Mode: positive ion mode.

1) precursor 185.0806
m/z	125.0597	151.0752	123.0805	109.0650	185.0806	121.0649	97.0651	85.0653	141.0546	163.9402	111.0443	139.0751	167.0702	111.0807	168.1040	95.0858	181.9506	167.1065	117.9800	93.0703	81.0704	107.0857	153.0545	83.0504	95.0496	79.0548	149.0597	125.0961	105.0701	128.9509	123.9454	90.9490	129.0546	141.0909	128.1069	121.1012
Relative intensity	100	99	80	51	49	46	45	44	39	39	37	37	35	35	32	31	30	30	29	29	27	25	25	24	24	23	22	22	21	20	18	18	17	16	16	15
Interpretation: Fragment formulas: 125.0597 C7H9O2+, 121.0649 C8H9O+, 109.0650 C7H9O+, 97.0651 C6H9O+. C9H13O4+; most likely C9H12O4 as [M+H]+. No structure assigned. It comes off at 68 s.

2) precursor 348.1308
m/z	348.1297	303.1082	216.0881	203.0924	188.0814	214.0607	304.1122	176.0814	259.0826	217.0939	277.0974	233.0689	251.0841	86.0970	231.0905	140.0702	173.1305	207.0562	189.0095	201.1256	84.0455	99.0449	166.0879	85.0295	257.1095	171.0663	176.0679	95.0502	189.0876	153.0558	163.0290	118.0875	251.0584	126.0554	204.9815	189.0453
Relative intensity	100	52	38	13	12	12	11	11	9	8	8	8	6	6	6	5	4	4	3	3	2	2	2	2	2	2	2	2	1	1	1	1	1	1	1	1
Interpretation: Kinetin Riboside, OCC1OC(n2cnc3c(NCc4ccco4)ncnc32)C(O)C1O or a close isomer (C15H17N5O5, [M+H]+). It comes off at 34 s.
Chance of each structure for C15H17N5O5 [M+H]+: Kinetin Riboside, OCC1OC(n2cnc3c(NCc4ccco4)ncnc32)C(O)C1O: 48%; CC#Cc1nc(N)c2c(C(N)=O)cn(C3OC(CO)C(O)C3O)c2n1: 6%; none of these: 46%

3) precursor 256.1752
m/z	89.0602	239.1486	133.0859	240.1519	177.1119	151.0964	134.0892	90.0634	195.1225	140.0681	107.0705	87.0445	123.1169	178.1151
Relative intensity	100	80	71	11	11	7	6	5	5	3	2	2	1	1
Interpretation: Assigned ions: 239.1486 C10H23O6+, 89.0602 C4H9O2+. pentaethylene glycol, OCCOCCOCCOCCOCCO; C10H22O6, [M+NH4]+. No standard was run. Likely class: Organooxygen compounds. It comes off at 58 s.
Chance of each structure for C10H22O6 [M+NH4]+: pentaethylene glycol, OCCOCCOCCOCCOCCO: 91%; none of these: 9%

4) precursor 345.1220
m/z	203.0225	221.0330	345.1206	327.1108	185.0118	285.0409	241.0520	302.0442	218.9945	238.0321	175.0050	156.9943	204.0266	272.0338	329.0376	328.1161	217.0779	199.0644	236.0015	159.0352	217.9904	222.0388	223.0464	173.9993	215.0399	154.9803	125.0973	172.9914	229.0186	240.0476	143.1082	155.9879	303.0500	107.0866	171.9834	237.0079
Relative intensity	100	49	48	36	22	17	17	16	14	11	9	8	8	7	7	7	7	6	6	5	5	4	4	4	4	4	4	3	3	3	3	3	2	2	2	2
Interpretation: Unassigned. It comes off at 59 s.

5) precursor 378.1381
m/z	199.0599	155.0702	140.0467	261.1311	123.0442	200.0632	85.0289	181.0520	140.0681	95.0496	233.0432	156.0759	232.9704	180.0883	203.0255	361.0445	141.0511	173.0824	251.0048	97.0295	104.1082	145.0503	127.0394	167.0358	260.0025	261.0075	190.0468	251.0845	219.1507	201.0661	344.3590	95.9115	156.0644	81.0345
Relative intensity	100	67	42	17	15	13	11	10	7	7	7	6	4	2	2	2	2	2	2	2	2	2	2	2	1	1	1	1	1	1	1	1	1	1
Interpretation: Glucosyringic acid, COc1cc(C(=O)O)cc(OC)c1OC1OC(CO)C(O)C(O)C1O or a close isomer (C15H20O10, [M+NH4]+). Likely class: Tannins. It comes off at 53 s.
Chance of each structure for C15H20O10 [M+NH4]+: Glucosyringic acid, COc1cc(C(=O)O)cc(OC)c1OC1OC(CO)C(O)C(O)C1O: 40%; Benzoic acid + 1O, 2MeO, O-Hex, COc1cc(C(=O)OC2OC(CO)C(O)C(O)C2O)cc(OC)c1O: 12%; none of these: 48%

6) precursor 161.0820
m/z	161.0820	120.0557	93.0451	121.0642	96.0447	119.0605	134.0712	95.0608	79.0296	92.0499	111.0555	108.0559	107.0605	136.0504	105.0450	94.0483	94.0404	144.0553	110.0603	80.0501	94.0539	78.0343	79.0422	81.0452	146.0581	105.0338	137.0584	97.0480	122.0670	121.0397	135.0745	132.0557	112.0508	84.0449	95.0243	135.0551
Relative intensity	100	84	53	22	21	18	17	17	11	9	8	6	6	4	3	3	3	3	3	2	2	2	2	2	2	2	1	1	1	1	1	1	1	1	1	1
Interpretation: Composition C8H9N4+; not identified further. It comes off at 16 s.

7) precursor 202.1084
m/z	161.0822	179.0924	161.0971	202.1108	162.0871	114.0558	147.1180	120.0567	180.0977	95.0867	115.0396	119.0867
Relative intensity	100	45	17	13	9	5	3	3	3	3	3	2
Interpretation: Composition C10H12N5+; not identified further. It comes off at 12 s.

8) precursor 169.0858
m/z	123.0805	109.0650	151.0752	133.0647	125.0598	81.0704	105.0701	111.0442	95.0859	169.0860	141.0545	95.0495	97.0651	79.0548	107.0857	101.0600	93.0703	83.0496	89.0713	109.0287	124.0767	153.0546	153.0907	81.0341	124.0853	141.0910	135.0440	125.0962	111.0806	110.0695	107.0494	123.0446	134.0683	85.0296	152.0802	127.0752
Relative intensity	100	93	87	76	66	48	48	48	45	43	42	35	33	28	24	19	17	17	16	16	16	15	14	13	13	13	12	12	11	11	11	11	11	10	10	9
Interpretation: Fragments: 151.0752 C9H11O2+, 109.0650 C7H9O+. Composition C9H13O3+; not identified further. It comes off at 71 s.

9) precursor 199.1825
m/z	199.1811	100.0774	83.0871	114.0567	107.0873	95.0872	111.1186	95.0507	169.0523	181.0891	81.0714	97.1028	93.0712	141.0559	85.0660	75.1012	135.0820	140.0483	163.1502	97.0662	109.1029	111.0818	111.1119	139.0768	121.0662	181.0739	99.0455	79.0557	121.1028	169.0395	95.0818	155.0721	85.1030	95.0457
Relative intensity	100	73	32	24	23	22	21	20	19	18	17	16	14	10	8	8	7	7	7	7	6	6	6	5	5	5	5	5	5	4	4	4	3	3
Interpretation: No annotation. It comes off at 19 s.

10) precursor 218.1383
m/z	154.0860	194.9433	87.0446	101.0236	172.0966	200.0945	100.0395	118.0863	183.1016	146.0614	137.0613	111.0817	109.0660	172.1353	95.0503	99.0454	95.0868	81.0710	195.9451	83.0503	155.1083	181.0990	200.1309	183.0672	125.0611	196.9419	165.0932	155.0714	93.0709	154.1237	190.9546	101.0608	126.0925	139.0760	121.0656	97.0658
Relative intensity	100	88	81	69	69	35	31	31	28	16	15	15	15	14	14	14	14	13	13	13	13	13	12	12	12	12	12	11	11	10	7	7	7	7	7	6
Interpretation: Fragment formulas: 183.1016 C10H15O3+, 172.0966 C8H14NO3+, 154.0860 C8H12NO2+, 101.0236 C4H5O3+, 93.0709 C7H9+, 87.0446 C4H7O2+. Composition C10H20NO4+; not identified further. It comes off at 82 s.

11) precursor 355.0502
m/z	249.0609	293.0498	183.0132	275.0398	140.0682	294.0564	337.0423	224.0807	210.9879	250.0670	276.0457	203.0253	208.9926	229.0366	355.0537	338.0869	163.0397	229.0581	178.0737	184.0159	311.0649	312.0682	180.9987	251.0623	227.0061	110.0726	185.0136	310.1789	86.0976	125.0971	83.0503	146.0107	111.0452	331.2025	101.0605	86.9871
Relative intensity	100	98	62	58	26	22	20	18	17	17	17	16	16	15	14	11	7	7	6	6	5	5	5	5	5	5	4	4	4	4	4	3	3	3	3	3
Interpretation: No confident match or formula. It comes off at 55 s.

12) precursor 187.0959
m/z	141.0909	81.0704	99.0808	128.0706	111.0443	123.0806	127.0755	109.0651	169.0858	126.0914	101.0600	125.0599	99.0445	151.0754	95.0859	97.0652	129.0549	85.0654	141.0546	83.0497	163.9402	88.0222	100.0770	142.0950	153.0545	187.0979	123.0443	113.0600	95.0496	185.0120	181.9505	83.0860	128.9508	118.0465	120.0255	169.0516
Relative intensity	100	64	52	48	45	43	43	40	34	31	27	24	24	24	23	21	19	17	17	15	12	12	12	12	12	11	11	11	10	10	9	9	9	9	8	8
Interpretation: Fragments: 141.0909 C8H13O2+, 99.0808 C6H11O+, 81.0704 C6H9+. C9H15O4+; most likely C9H14O4 as [M+H]+. No structure assigned. It comes off at 56 s.

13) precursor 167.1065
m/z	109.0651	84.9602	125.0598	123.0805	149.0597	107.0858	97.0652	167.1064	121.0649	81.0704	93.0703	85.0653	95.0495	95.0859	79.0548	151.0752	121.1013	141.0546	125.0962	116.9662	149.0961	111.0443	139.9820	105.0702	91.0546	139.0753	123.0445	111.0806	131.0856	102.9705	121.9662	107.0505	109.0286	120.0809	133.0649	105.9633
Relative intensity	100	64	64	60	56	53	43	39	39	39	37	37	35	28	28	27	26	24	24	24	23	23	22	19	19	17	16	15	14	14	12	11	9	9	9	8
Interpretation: Fragment formulas: 125.0598 C7H9O2+, 109.0651 C7H9O+, 107.0858 C8H11+. C10H15O2+; most likely C10H14O2 as [M+H]+. No structure assigned. It comes off at 65 s.

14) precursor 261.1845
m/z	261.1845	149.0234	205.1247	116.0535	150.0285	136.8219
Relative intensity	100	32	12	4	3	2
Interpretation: No confident match or formula. It comes off at 29 s.

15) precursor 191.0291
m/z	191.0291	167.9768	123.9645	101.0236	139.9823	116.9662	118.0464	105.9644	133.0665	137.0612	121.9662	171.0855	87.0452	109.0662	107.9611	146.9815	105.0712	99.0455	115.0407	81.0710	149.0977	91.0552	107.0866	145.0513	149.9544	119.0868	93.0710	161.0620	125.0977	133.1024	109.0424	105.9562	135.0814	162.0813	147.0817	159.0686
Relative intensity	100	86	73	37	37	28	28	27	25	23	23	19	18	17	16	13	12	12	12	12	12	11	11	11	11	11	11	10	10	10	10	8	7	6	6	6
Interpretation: No annotation. It comes off at 58 s.

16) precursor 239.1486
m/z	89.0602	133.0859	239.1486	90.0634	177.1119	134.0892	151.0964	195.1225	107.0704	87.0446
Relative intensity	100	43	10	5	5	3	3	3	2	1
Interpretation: Composition C10H23O6+; not identified further. Likely class: Organooxygen compounds. May be an in-source fragment. It comes off at 57 s.

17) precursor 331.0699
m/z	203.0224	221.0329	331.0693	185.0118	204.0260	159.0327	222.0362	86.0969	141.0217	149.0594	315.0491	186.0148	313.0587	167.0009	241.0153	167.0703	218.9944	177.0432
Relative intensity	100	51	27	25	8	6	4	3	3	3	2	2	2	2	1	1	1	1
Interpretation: No confident match or formula. It comes off at 53 s.

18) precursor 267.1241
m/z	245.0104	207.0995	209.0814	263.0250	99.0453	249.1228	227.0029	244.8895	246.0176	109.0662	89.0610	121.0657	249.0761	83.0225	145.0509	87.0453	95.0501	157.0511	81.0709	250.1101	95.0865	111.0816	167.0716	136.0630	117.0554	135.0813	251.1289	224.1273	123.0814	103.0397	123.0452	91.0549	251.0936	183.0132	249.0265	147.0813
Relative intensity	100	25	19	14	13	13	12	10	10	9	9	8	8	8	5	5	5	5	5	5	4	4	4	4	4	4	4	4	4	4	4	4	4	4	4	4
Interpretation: Unknown. It comes off at 78 s.

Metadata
Listed for the study as a whole: Homo sapiens, environmental samples
MS platform: Orbitrap (Q-Exactive)
Preparation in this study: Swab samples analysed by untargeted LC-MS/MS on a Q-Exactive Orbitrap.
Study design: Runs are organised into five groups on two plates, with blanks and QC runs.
Material: swab
MassIVE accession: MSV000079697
